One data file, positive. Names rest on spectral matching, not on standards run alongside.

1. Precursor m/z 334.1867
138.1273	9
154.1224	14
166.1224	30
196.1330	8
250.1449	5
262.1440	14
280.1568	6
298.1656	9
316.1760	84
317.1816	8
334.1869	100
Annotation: Likely formula C15H27NO7 ([M+H]+, ion C15H28NO7+). Observed at 130 s.

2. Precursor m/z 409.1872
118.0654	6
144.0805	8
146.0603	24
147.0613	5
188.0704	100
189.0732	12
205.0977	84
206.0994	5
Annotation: Ion formula C22H25N4O4+; adduct and structure open. Class: Indoles and derivatives. Observed at 130 s.

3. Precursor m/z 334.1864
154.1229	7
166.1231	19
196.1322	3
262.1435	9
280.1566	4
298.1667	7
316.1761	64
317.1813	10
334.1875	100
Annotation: Likely formula C15H27NO7 ([M+H]+, ion C15H28NO7+). Observed at 131 s.

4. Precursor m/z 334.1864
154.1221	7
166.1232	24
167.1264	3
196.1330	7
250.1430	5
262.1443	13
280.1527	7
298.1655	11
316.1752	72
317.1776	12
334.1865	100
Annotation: Main product ions: 316.1752 C15H26NO6+, 298.1655 C15H24NO5+, 262.1443 C15H20NO3+, 166.1232 C10H16NO+. Likely formula C15H27NO7 ([M+H]+, ion C15H28NO7+). Observed at 132 s.

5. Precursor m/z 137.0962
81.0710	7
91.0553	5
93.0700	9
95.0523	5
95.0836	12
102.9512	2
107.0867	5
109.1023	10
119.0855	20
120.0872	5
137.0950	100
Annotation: Ion formula C9H13O+; adduct and structure open. May be an in-source fragment. Observed at 134 s.

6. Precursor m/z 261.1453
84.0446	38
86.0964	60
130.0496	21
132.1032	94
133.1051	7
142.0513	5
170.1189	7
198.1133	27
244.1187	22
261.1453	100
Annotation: Fragment formulas: 244.1187 C11H18NO5+, 198.1133 C10H16NO3+, 86.0964 C5H12N+, 84.0446 C4H6NO+. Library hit: gamma-Glutamylleucine; C11H20N2O5; [M+H]+; C(C(C)C)C(N=C(O)CCC(N)C(=O)O)C(=O)O. Isomers are not excluded. Class: Carboxylic acids and derivatives. Observed at 135 s.

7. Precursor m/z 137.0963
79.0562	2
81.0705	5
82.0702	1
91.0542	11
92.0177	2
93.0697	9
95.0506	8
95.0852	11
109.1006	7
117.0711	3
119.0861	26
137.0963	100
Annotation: Fragments: 119.0861 C9H11+, 91.0542 C7H7+. Ion formula C9H13O+; adduct and structure open. Observed at 138 s.

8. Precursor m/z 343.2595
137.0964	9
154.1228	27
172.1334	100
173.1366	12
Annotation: Ion formula C18H35N2O4+; adduct and structure open. Class: Carboxylic acids and derivatives. Observed at 139 s.

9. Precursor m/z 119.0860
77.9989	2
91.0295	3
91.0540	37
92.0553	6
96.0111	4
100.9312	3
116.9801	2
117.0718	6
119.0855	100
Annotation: Ion formula C9H11+; adduct and structure open. Observed at 139 s.

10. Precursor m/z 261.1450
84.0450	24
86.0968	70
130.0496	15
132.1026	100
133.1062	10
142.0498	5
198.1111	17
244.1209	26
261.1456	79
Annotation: Neutral formula C11H20N2O5 ([M+H]+); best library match gamma-Glutamylleucine, SMILES CC(C)CC(N=C(O)CCC(N)C(=O)O)C(=O)O. A positional isomer or stereoisomer could give the same spectrum. Class: Organic acids and derivatives / Carboxylic acids and derivatives. Observed at 139 s.

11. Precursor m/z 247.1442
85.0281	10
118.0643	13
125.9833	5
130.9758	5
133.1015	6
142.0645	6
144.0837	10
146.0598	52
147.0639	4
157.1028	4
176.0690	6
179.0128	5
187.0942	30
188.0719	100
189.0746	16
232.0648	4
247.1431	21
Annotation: Ion formula C14H19N2O2+; adduct and structure open. Observed at 142 s.

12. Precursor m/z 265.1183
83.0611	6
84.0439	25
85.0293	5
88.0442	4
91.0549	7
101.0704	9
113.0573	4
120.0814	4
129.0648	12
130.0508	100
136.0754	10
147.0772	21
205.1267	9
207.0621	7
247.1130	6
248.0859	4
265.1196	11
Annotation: Fragments: 147.0772 C5H11N2O3+, 136.0754 C8H10NO+, 130.0508 C5H8NO3+, 101.0704 C4H9N2O+, 91.0549 C7H7+, 84.0439 C4H6NO+. C13H16N2O4, [M+H]+: Phenylacetylglutamine or an isomer (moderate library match). NC(=O)CCC(NC(=O)Cc1ccccc1)C(=O)O. Compound class: Organic acids and derivatives > Carboxylic acids and derivatives. Observed at 143 s.

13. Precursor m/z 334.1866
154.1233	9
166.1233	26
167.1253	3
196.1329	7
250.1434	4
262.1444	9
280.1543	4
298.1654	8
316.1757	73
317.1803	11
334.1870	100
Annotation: Likely formula C15H27NO7 ([M+H]+, ion C15H28NO7+). Observed at 144 s.

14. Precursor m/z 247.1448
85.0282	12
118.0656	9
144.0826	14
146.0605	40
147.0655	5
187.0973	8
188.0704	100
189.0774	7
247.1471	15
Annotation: Fragment formulas: 188.0704 C11H10NO2+, 146.0605 C9H8NO+, 85.0282 C4H5O2+. Ion formula C14H19N2O2+; adduct and structure open. Class: Carboxylic acids and derivatives. Observed at 145 s.

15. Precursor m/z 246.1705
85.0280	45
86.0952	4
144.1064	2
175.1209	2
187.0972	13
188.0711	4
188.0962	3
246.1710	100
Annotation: Ion formula C12H24NO4+; adduct and structure open. Observed at 151 s.

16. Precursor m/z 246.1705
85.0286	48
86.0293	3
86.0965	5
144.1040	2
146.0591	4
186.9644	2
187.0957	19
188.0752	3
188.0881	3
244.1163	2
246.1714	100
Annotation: Ion formula C12H24NO4+; adduct and structure open. Observed at 152 s.

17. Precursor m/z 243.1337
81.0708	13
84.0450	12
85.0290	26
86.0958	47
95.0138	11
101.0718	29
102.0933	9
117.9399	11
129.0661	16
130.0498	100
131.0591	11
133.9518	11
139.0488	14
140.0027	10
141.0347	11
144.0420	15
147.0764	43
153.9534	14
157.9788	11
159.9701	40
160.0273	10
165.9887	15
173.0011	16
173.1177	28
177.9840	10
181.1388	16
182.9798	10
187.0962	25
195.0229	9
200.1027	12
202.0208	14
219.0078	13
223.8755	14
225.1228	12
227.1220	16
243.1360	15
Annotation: Ion formula C11H19N2O4+; adduct and structure open. Class: Carboxylic acids and derivatives. Observed at 155 s.

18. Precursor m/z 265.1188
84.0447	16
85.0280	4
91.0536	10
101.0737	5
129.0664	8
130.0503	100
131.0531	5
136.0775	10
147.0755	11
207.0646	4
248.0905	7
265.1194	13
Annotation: Characteristic ions: 91.0536 benzyl/tropylium. [M+H]+ of Phenylacetylglutamine (C13H16N2O4); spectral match. NC(=O)CCC(NC(=O)Cc1ccccc1)C(=O)O. Class: Organic acids and derivatives / Carboxylic acids and derivatives. Observed at 155 s.

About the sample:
Sample origin: Homo sapiens
Acquired on: maXis 4G
Preparation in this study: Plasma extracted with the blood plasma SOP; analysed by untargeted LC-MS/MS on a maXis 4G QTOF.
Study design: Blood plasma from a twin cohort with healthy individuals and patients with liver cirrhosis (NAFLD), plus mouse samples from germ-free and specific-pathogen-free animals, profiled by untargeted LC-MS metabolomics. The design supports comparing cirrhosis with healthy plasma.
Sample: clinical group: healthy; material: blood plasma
Data set: Nobel twin study blood plasma
Keywords: blood, serum, twins, NAFLD, Cirrhosis
MassIVE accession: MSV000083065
